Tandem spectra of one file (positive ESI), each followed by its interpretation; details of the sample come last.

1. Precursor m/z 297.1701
strong (>30%): 92.1017 107.0860 [C8H11+] 111.0445 [C6H7O2+] 121.1014 [C9H13+] 123.0811 [C8H11O+] 256.2630
-> Ion formula C16H25O5+; adduct and structure open. Another ion of the same compound would help confirm this. tR 4.5 min. CE 30.

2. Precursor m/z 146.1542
strong (>30%): 86.0971 [C5H12N+] 100.1126 [C6H14N+] 104.1075 [C5H14NO+] 146.1541 [C8H20NO+ precursor]
medium (5-30%): 58.0661 [C3H8N+]
weak (<5%): 62.0610 [C2H8NO+] 90.0921 [C4H12NO+] 92.1029 114.1279 [C7H16N+] 128.1435 [C8H18N+] 129.1515
-> Likely formula C8H19NO ([M+H]+, ion C8H20NO+). tR 4.5 min. CE 30.
Ranked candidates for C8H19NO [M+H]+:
  N-ethyl-N-propylpropan-1-amine oxide, CCC[N+]([O-])(CC)CCC (0.31)
  CCCC[N+](C)([O-])CCC (in silico) (0.06)
  not listed (0.63)

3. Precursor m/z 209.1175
strong (>30%): 135.0806 [C9H11O+] 149.0235
medium (5-30%): 107.0498 [C7H7O+] 209.1164 [C12H17O3+ precursor]
weak (<5%): 57.0344 92.1017 95.0499 107.0859 123.0809 135.1171 149.0960 163.1115 167.0342 167.1066
-> Ion formula C12H17O3+; adduct and structure open. Possibly formed in the source. tR 4.6 min. CE 30.

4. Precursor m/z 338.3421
strong (>30%): 57.0707 [C4H9+] 57.9504 69.0708 [C5H9+] 81.0707 [C6H9+] 83.0860 [C6H11+] 92.0642 97.1020 [C7H13+] 101.0601 114.0916 [C6H12NO+] 149.1337 [C11H17+] 157.8021 338.3423 [C22H44NO+ precursor]
-> Ion formula C22H44NO+; adduct and structure open. tR 4.6 min. CE 30.
Ranked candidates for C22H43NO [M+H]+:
  1-hexadecylazepan-2-one, CCCCCCCCCCCCCCCCN1CCCCCC1=O (0.06)
  not listed (0.94)

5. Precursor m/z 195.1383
strong (>30%): 89.0603 92.1011 107.0861 [C8H11+] 111.0810 [C7H11O+] 119.0861 [C9H11+] 121.1017 [C9H13+] 135.0804 [C9H11O+] 135.1172 [C10H15+] 137.0962 [C9H13O+] 149.0961 [C10H13O+] 153.0913 [C9H13O2+] 159.1170 [C12H15+] 177.1278 [C12H17O+] 195.1373 [C12H19O2+ precursor]
-> Ion formula C12H19O2+; adduct and structure open. tR 4.6 min. CE 30.

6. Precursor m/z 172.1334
strong (>30%): 84.0816 [C5H10N+] 112.0762 [C6H10NO+] 154.1232 [C9H16NO+] 172.1331 [C9H18NO2+ precursor]
medium (5-30%): 57.0399 63.9342 69.0706 [C5H9+] 99.8792 112.0837 130.0865 [C6H12NO2+]
-> Likely formula C9H17NO2 ([M+H]+, ion C9H18NO2+). tR 4.6 min. CE 30.

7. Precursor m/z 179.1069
strong (>30%): 121.1015 [C9H13+] 133.1015 [C10H13+] 137.0964 [C9H13O+] 161.0963 [C11H13O+] 179.1064 [C11H15O2+ precursor]
medium (5-30%): 59.0499 [C3H7O+] 81.0704 [C6H9+] 93.0704 [C7H9+] 95.0860 [C7H11+] 109.1013 [C8H13+] 119.0860 [C9H11+] 121.0652 [C8H9O+] 123.0808 [C8H11O+] 136.0882 [C9H12O+•]
-> Ion formula C11H15O2+; adduct and structure open. tR 4.6 min. CE 30.

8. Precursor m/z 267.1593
strong (>30%): 109.0652 [C7H9O+] 121.1015 [C9H13+] 123.0805 [C8H11O+] 169.0863 [C9H13O3+]
medium (5-30%): 87.9761 92.1028 95.0860 [C7H11+] 109.1021 [C8H13+] 119.0864 [C9H11+] 137.9994 159.0744
-> Ion formula C15H23O4+; adduct and structure open. tR 4.6 min. CE 30.

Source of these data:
Source: Homo sapiens
Acquired on: Thermo Q Exactive Orbitrap
This injection: material: melanoma cells; extract: methanol; strain: A375; method: positive ion mode, C18 reversed phase; chromatography: Reversed phase; Phenomenex Kinetex C18 (30 x 2.1mm,1.7 um)
Data set: Ranolazine induced metabolic rewiring improves melanoma responses to targeted therapy and immunotherapy - lipidomics
